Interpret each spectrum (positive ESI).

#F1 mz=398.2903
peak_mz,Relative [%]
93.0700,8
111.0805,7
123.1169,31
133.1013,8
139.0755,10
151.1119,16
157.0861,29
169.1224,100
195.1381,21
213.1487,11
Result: Fragment formulas: 195.1381 C12H19O2+, 169.1224 C10H17O2+, 157.0861 C8H13O3+, 123.1169 C9H15+. C22H40NO5+; most likely C22H36O5 as [M+NH4]+. No structure assigned. Estimated probability 0.95. Retention 10.1 min.

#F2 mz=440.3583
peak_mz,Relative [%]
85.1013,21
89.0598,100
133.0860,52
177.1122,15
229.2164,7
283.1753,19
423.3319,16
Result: Peaks explained: 423.3319 C22H47O7+, 283.1753 C12H27O7+, 229.2164 C14H29O2+, 177.1122 C8H17O4+, 89.0598 C4H9O2+, 85.1013 C6H13+. C22H50NO7+; most likely C22H46O7 as [M+NH4]+. No structure assigned. Likely class: Organooxygen compounds. Estimated probability 1.00. Retention 10.4 min.
Chance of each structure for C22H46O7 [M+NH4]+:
  CCCCCCCCCCOCCOCCOCCOCCOCCOCCO 0.45
  CC(C)CCCCCCCOCCOCCOCCOCCOCCOCCO 0.06
  none of these 0.49

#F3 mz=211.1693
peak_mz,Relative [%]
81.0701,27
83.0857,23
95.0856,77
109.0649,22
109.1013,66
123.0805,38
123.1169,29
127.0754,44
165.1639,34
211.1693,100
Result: C13H23O2+; most likely C13H22O2 as [M+H]+. No structure assigned. Estimated probability 0.99. Retention 10.2 min.

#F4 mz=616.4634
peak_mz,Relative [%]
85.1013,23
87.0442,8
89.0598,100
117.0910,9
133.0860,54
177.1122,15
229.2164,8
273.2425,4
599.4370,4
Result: Assigned ions: 89.0598 C4H9O2+, 85.1013 C6H13+. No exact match. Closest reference: Polidocanol, CCCCCCCCCCCCOCCOCCOCCOCCOCCOCCOCCOCCOCCO ([M+NH4]+ 600.4681), shifted by +15.9949 (+O). That gives C30H62O11 ([M+NH4]+). Probably an extra oxygen (hydroxylated or oxidized form); the site is not known. The formula is firmer than the structure. Retention 10.4 min.

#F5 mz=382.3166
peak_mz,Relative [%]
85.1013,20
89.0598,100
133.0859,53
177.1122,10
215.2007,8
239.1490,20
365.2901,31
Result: Assigned ions: 365.2901 C19H41O6+, 239.1490 C10H23O6+, 177.1122 C8H17O4+, 89.0598 C4H9O2+, 85.1013 C6H13+. C19H44NO6+; most likely C19H40O6 as [M+NH4]+. No structure assigned. Likely class: Organooxygen compounds. Estimated probability 1.00. Retention 10.1 min.
Chance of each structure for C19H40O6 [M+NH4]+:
  3,6,9,12,15-Pentaoxatetracosan-1-ol, CCCCCCCCCOCCOCCOCCOCCOCCO 0.30
  CC(C)CCCCCCOCCOCCOCCOCCOCCO 0.05
  CCCCCC(C)CCOCCOCCOCCOCCOCCO 0.03
  none of these 0.62

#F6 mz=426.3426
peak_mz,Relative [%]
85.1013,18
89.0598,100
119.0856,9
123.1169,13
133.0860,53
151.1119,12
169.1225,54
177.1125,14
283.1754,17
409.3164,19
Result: C21H48NO7+; most likely C21H44O7 as [M+NH4]+. No structure assigned. Likely class: Organooxygen compounds. Estimated probability 0.95. Retention 10.1 min.
Chance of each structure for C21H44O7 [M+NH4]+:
  CCCCCCCCCOCCOCCOCCOCCOCCOCCO 0.49
  none of these 0.51

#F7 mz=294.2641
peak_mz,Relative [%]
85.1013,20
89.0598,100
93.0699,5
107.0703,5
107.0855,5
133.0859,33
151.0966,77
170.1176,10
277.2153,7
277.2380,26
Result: C15H36NO4+; most likely C15H32O4 as [M+NH4]+. No structure assigned. Likely class: Organooxygen compounds. Estimated probability 0.97. Retention 10.1 min.
Chance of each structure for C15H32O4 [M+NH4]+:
  2-[2-(2-nonoxyethoxy)ethoxy]ethanol, CCCCCCCCCOCCOCCOCCO 0.45
  2-[2-[2-(7-methyloctoxy)ethoxy]ethoxy]ethanol, CC(C)CCCCCCOCCOCCOCCO 0.04
  none of these 0.51

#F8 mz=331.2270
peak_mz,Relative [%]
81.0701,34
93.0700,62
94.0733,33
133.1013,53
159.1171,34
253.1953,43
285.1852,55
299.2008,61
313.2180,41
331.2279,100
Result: Main product ions: 299.2008 C20H27O2+, 285.1852 C19H25O2+, 253.1953 C19H25+, 93.0700 C7H9+. Ion formula C21H31O3+; adduct and structure open. Estimated probability 1.00. Retention 10.2 min.

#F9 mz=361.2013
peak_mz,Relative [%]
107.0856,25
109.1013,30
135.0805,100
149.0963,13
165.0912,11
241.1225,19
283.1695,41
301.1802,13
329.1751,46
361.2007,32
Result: Fragments: 329.1751 C20H25O4+, 283.1695 C19H23O2+, 241.1225 C16H17O2+, 135.0805 C9H11O+, 109.1013 C8H13+, 107.0856 C8H11+. Ion formula C21H29O5+; adduct and structure open. Estimated probability 0.99. Retention 10.0 min.

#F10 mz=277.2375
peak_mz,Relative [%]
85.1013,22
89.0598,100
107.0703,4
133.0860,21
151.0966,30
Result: Assigned ions: 151.0966 C6H15O4+, 107.0703 C4H11O3+, 85.1013 C6H13+. Ion formula C15H33O4+; adduct and structure open. Likely class: Organooxygen compounds. Estimated probability 1.00. Co-elutes with F7, which gives this ion as a fragment: possibly formed in the source. Retention 10.1 min.

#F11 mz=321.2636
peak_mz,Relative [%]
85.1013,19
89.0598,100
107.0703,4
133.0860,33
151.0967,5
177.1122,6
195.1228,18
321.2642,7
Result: Ion formula C17H37O5+; adduct and structure open. Likely class: Organooxygen compounds. Estimated probability 1.00. Retention 10.1 min.

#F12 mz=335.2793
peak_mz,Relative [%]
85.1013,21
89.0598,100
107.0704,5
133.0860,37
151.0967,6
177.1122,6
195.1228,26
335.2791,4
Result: Fragments: 195.1228 C8H19O5+, 151.0967 C6H15O4+, 107.0704 C4H11O3+, 85.1013 C6H13+. Ion formula C18H39O5+; adduct and structure open. Likely class: Organooxygen compounds. Estimated probability 1.00. Retention 10.4 min.

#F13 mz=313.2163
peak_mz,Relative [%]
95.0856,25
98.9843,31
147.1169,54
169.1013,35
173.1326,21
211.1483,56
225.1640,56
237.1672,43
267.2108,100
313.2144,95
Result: Unknown. Retention 10.3 min.

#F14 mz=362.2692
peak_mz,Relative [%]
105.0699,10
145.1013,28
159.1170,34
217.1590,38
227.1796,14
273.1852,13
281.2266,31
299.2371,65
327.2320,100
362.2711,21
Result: Peaks explained: 327.2320 C22H31O2+, 299.2371 C21H31O+. Ion formula C22H36NO3+; adduct and structure open. Estimated probability 0.99. Retention 10.0 min.

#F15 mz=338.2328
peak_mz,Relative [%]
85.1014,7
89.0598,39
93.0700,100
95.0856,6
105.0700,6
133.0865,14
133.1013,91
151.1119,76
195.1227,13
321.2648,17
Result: Fragment formulas: 151.1119 C10H15O+, 93.0700 C7H9+. C19H32NO4+; most likely C19H28O4 as [M+NH4]+. No structure assigned. Estimated probability 0.90. Retention 10.2 min.

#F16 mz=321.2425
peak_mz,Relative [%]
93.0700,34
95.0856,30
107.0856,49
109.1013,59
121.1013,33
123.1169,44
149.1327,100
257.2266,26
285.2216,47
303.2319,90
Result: Fragments: 303.2319 C20H31O2+, 149.1327 C11H17+, 109.1013 C8H13+, 107.0856 C8H11+. Ion formula C20H33O3+; adduct and structure open. Likely class: Prenol lipids. Estimated probability 1.00. Retention 10.3 min.

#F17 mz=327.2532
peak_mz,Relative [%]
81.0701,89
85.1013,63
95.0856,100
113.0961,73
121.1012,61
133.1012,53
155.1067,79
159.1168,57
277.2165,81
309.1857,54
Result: Fragments: 95.0856 C7H11+, 81.0701 C6H9+. C19H35O4+; most likely C19H34O4 as [M+H]+. No structure assigned. Estimated probability 0.90. Retention 10.2 min.

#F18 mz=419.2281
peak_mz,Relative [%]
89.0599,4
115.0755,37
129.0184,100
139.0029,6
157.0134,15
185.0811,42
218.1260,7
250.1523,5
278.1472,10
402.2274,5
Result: Peaks explained: 185.0811 C9H13O4+, 157.0134 C6H5O5+, 129.0184 C5H5O4+, 115.0755 C6H11O2+, 89.0599 C4H9O2+. C20H35O9+; most likely C20H34O9 as [M+H]+. No structure assigned. Likely class: Carboxylic acids and derivatives. Estimated probability 0.96. Retention 10.0 min.
Chance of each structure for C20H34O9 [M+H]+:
  CCCCOC(=O)COC(=O)CC(O)(CC(=O)OCCCC)C(=O)OCCCC 0.09
  CCCCOC(=O)COC(=O)C(O)(CC(=O)OCCCC)CC(=O)OCCCC 0.07
  none of these 0.84

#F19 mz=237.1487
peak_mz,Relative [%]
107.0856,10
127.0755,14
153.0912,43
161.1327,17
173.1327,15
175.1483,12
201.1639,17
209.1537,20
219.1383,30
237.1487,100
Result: Peaks explained: 219.1383 C14H19O2+, 153.0912 C9H13O2+. C14H21O3+; most likely C14H20O3 as [M+H]+. No structure assigned. Estimated probability 0.71. Retention 10.0 min.

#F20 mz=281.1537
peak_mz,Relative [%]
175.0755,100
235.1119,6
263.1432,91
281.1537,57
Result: Fragments: 263.1432 C19H19O+, 235.1119 C17H15O+, 175.0755 C11H11O2+. Ion formula C19H21O2+; adduct and structure open. Estimated probability 1.00. Retention 10.4 min.

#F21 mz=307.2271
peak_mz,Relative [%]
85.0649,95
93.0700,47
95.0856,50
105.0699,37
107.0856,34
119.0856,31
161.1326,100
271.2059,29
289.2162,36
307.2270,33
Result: Assigned ions: 161.1326 C12H17+, 85.0649 C5H9O+. Ion formula C19H31O3+; adduct and structure open. Estimated probability 1.00. Retention 10.2 min.

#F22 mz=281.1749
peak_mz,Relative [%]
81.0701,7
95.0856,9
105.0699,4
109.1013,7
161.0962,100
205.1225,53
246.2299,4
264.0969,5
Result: Assigned ions: 205.1225 C13H17O2+, 161.0962 C11H13O+, 95.0856 C7H11+, 81.0701 C6H9+. C16H25O4+; most likely C16H24O4 as [M+H]+. No structure assigned. Estimated probability 0.98. Retention 10.2 min.
Chance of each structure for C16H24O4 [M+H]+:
  COCCOCCOC(=O)c1ccc(C(C)(C)C)cc1 (in silico) 0.18
  none of these 0.82

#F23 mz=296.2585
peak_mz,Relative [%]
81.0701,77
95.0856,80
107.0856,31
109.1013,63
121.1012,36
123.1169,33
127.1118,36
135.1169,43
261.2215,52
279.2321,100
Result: Assigned ions: 279.2321 C18H31O2+, 95.0856 C7H11+, 81.0701 C6H9+. Ion formula C18H34NO2+; adduct and structure open. Likely class: Fatty Acyls. Estimated probability 1.00. Retention 10.3 min.

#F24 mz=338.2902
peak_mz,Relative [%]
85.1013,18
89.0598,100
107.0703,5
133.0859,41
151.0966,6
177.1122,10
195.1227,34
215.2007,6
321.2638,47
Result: Main product ions: 321.2638 C17H37O5+, 195.1227 C8H19O5+. C17H40NO5+; most likely C17H36O5 as [M+NH4]+. No structure assigned. Likely class: Organooxygen compounds. Estimated probability 1.00. Retention 10.1 min.
Chance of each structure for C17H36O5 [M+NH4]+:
  2-[2-[2-(2-nonoxyethoxy)ethoxy]ethoxy]ethanol, CCCCCCCCCOCCOCCOCCOCCO 0.34
  2-[2-[2-[2-(7-methyloctoxy)ethoxy]ethoxy]ethoxy]ethanol, CC(C)CCCCCCOCCOCCOCCOCCO 0.06
  none of these 0.60

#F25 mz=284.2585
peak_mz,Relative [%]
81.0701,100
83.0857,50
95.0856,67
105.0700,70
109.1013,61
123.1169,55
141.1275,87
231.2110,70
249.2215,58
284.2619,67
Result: Assigned ions: 231.2110 C17H27+, 141.1275 C9H17O+, 105.0700 C8H9+, 81.0701 C6H9+. Ion formula C17H34NO2+; adduct and structure open. Estimated probability 1.00. Retention 10.3 min.

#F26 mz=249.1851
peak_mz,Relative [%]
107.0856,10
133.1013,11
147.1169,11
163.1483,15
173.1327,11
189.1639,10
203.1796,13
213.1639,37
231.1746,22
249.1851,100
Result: Fragments: 231.1746 C16H23O+, 213.1639 C16H21+, 203.1796 C15H23+, 163.1483 C12H19+. C16H25O2+; most likely C16H24O2 as [M+H]+. No structure assigned. Estimated probability 0.77. Retention 10.0 min.

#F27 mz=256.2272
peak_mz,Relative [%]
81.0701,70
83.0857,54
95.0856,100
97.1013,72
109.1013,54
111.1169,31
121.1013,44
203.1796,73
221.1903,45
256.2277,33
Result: Fragment formulas: 203.1796 C15H23+, 95.0856 C7H11+. Ion formula C15H30NO2+; adduct and structure open. Estimated probability 0.99. Retention 10.2 min.

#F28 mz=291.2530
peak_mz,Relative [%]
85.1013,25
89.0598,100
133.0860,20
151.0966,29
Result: Fragments: 151.0966 C6H15O4+, 85.1013 C6H13+. Ion formula C16H35O4+; adduct and structure open. Likely class: Organooxygen compounds. Estimated probability 1.00. Retention 10.4 min.

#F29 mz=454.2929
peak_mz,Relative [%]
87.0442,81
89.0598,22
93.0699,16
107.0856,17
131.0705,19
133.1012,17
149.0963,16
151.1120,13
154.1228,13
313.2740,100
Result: Peaks explained: 313.2740 C19H37O3+, 89.0598 C4H9O2+, 87.0442 C4H7O2+. Fragments are those of a lysophosphatidylethanolamine. Mass fits LPE 16:0, C21H44NO7P, as [M+H]+. The spectrum gives chain length, not branching or attachment site. Retention 10.3 min.

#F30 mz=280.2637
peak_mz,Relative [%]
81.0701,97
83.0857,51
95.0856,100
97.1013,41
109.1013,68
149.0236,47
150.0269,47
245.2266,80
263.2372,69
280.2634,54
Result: Main product ions: 263.2372 C18H31O+, 245.2266 C18H29+, 109.1013 C8H13+, 95.0856 C7H11+, 83.0857 C6H11+, 81.0701 C6H9+. Ion formula C18H34NO+; adduct and structure open. Estimated probability 0.99. Retention 10.2 min.

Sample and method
Source given for the study: environmental samples
Acquired on: Q Exactive
Study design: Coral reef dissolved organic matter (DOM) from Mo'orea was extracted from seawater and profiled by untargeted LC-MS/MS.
Setting: coral reef, Mo'orea
Method: Q Exactive LC-MS/MS, PPL extract
Material: seawater DOM (PPL extract)
Dataset: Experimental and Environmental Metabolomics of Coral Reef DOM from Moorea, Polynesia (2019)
